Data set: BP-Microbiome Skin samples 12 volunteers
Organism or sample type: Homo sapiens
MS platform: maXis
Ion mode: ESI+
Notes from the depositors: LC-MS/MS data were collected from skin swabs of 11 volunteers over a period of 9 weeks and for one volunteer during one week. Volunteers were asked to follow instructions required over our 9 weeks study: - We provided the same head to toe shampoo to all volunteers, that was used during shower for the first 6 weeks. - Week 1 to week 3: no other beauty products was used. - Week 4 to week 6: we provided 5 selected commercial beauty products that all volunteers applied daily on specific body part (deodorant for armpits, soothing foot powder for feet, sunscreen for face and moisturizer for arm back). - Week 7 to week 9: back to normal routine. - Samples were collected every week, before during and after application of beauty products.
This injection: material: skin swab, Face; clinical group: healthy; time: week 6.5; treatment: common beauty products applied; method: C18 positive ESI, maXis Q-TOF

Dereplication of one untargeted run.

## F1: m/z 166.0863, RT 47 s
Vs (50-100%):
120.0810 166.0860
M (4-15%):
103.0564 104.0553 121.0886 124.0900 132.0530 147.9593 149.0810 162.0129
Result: Likely formula C9H11NO2 ([M+H]+, ion C9H12NO2+).
Structure candidates for C9H11NO2 [M+H]+, most likely first: Phenylalanine, NC(Cc1ccccc1)C(=O)O: 0.34; something else: 0.66
Peaks: m/z 166.0860 C9H12NO2+ precursor; m/z 120.0810 C8H10N+ (loss of CH2O2)

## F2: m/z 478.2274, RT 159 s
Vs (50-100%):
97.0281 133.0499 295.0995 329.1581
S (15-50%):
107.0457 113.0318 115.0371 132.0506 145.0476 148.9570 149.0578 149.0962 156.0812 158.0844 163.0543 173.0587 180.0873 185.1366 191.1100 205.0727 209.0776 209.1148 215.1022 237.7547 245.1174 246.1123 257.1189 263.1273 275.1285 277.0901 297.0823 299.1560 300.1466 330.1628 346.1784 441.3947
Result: Ion formula C21H36NO11+; adduct and structure open.
Peaks: m/z 329.1581 C16H25O7+; m/z 300.1466 C14H22NO6+; m/z 297.0823 C10H17O10+; m/z 295.0995 C11H19O9+; m/z 277.0901 C11H17O8+; m/z 246.1123 C14H16NO3+; m/z 245.1174 C15H17O3+; m/z 180.0873 C6H14NO5+; m/z 173.0587 C11H9O2+; m/z 163.0543 C13H7+; m/z 156.0812 C11H10N+; m/z 149.0962 C10H13O+; m/z 133.0499 C5H9O4+; m/z 97.0281 C5H5O2+

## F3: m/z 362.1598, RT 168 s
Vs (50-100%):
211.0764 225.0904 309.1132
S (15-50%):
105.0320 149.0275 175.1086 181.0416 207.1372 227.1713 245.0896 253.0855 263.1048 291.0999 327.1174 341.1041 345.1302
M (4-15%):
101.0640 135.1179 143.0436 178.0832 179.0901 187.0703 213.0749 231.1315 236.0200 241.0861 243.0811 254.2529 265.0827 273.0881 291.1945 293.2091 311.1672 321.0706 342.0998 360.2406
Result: Ion formula C19H24NO6+; adduct and structure open.
Peaks: m/z 345.1302 C19H21O6+ (loss of NH3); m/z 309.1132 C19H17O4+ (loss of 2 H2O + NH3); m/z 291.0999 C19H15O3+ (loss of H9NO3); m/z 263.1048 C18H15O2+ (loss of CH9NO4); m/z 253.0855 C16H13O3+; m/z 243.0811 C18H11O+; m/z 241.0861 C15H13O3+; m/z 236.0200 C10H6NO6+; m/z 225.0904 C15H13O2+; m/z 213.0749 C10H13O5+; m/z 211.0764 C14H11O2+; m/z 207.1372 C13H19O2+; m/z 179.0901 C7H15O5+; m/z 135.1179 C10H15+; m/z 105.0320 C7H5O+

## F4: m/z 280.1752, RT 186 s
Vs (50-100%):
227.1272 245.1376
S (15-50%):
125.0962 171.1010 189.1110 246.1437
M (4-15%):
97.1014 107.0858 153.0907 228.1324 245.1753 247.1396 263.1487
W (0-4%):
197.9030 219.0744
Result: [M+NH4]+ of C12H22O6. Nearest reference: MG 9:1;O2; the fit is partial. Compound class: monoacylglycerol.
Peaks: m/z 245.1376 C12H21O5+ (loss of H2O + NH3); m/z 227.1272 C12H19O4+ (loss of 2 H2O + NH3); m/z 171.1010 C9H15O3+; m/z 153.0907 C9H13O2+; m/z 125.0962 C8H13O+; m/z 107.0858 C8H11+

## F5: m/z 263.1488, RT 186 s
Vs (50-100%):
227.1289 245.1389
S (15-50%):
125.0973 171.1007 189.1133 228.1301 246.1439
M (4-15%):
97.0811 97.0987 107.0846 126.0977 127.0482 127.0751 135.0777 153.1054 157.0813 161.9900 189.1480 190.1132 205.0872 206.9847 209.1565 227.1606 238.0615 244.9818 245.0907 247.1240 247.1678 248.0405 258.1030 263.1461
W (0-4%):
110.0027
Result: Likely formula C12H22O6 ([M+H]+, ion C12H23O6+). Likely class: Hydroxy acids and derivatives.
Peaks: m/z 263.1461 C12H23O6+ precursor; m/z 245.1389 C12H21O5+ (loss of H2O); m/z 227.1289 C12H19O4+ (loss of 2 H2O); m/z 189.1480 C10H21O3+ (loss of C2H2O3); m/z 189.1133 C9H17O4+ (loss of C3H6O2); m/z 171.1007 C9H15O3+ (loss of C3H8O3); m/z 127.0751 C7H11O2+; m/z 125.0973 C8H13O+; m/z 107.0846 C8H11+

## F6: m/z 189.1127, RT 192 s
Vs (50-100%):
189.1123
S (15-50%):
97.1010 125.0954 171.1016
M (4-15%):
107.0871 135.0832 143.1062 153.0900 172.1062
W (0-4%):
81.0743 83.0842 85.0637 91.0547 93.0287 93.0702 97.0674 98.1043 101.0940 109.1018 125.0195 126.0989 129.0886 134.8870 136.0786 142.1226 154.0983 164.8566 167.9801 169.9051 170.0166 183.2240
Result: Putatively Azelaic acid (C9H16O4, [M+H]+): O=C(O)CCCCCCCC(=O)O Lipid shorthand: FA 9:1;O2. Compound class: Lipids and lipid-like molecules / Fatty Acyls.
Peaks: m/z 189.1123 C9H17O4+ precursor; m/z 171.1016 C9H15O3+ (loss of H2O); m/z 153.0900 C9H13O2+ (loss of 2 H2O); m/z 143.1062 C8H15O2+ (loss of CH2O2); m/z 125.0954 C8H13O+ (loss of CH2O2 + H2O); m/z 97.1010 C7H13+ (loss of C2H4O4); m/z 93.0702 C7H9+ (loss of C2H8O4); m/z 91.0547 C7H7+ (loss of C2H10O4); m/z 85.0637 C5H9O+; m/z 83.0842 C6H11+

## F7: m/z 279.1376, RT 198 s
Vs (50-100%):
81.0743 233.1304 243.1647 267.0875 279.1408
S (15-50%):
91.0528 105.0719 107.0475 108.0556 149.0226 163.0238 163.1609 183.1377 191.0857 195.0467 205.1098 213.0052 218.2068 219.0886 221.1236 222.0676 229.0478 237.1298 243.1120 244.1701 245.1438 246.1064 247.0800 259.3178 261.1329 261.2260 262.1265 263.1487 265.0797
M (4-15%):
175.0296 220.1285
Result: Unknown.

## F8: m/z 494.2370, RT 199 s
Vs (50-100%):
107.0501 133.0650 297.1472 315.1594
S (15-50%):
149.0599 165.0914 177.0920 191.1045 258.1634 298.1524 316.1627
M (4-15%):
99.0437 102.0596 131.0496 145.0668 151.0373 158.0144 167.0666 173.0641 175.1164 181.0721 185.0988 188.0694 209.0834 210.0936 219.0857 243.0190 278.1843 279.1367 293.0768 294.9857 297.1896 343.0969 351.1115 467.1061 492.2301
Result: Ion formula C25H36NO9+; adduct and structure open. Likely class: Diarylheptanoids.
Peaks: m/z 315.1594 C19H23O4+; m/z 297.1896 C13H29O7+; m/z 297.1472 C19H21O3+; m/z 219.0857 C9H15O6+; m/z 188.0694 C11H10NO2+; m/z 181.0721 C6H13O6+; m/z 177.0920 C11H13O2+; m/z 165.0914 C10H13O2+; m/z 149.0599 C9H9O2+; m/z 133.0650 C9H9O+; m/z 131.0496 C9H7O+; m/z 107.0501 C7H7O+; m/z 99.0437 C5H7O2+
